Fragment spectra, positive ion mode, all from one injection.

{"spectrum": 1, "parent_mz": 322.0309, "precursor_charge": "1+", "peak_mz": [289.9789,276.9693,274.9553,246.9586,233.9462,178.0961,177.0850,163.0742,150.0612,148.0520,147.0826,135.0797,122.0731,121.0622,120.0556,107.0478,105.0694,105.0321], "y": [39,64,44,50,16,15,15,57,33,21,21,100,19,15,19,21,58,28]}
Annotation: The ion is C12H13BrN5O+. RT = 3.2 min.
Peak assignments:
276.9693 C10H6BrN4O+ loss of C2H7N
246.9586 C9H4BrN4+ loss of C3H9NO
178.0961 C9H12N3O+ loss of C3HBrN2
148.0520 C7H6N3O+ loss of C5H7BrN2
135.0797 C9H11O+ loss of C3H2BrN5
120.0556 C6H6N3+
107.0478 C7H7O+
105.0694 C8H9+
105.0321 C7H5O+

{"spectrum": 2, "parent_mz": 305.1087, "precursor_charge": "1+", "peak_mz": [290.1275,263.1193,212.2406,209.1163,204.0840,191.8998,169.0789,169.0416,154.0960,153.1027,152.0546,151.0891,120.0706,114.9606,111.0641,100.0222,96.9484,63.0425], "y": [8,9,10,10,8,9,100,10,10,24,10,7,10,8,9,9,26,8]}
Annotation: diazinon, CCOP(=S)(OCC)Oc1cc(C)nc(C(C)C)n1; C12H21N2O3PS, [M+H]+. No standard was run. RT = 6.7 min.
Peak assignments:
204.0840 C12H14NS+ loss of H8NO3P
114.9606 H4O3PS+ loss of C12H18N2
100.0222 C4H6NS+
Structure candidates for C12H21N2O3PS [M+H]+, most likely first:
diazinon, CCOP(=S)(OCC)Oc1cc(C)nc(C(C)C)n1 (1.00)
other (0.00)

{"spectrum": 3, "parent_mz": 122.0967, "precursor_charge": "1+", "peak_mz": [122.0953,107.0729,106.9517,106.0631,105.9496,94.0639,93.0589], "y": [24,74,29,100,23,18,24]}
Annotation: Likely formula C8H11N ([M+H]+, ion C8H12N+). RT = 8.0 min.
Peak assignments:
122.0953 C8H12N+ (precursor)
106.0631 C7H8N+ loss of CH4
94.0639 C6H8N+ loss of C2H4
Structure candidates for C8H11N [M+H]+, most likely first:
2,4,6-Trimethylpyridine, Cc1cc(C)nc(C)c1 (0.13)
N,N-Dimethylaniline, CN(C)c1ccccc1 (0.06)
other (0.81)

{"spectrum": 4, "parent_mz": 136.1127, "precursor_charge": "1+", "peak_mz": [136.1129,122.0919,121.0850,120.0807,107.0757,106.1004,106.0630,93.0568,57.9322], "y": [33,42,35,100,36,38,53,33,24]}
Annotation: The ion is C9H14N+. RT = 8.9 min.
Peak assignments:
136.1129 C9H14N+ (precursor)
120.0807 C8H10N+ loss of CH4
106.0630 C7H8N+ loss of C2H6

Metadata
Mass spectrometer: maXis
Run type: standard
Extract: methanol
Dose: 10 µM
Project: NIH Pharmacologically Active Library
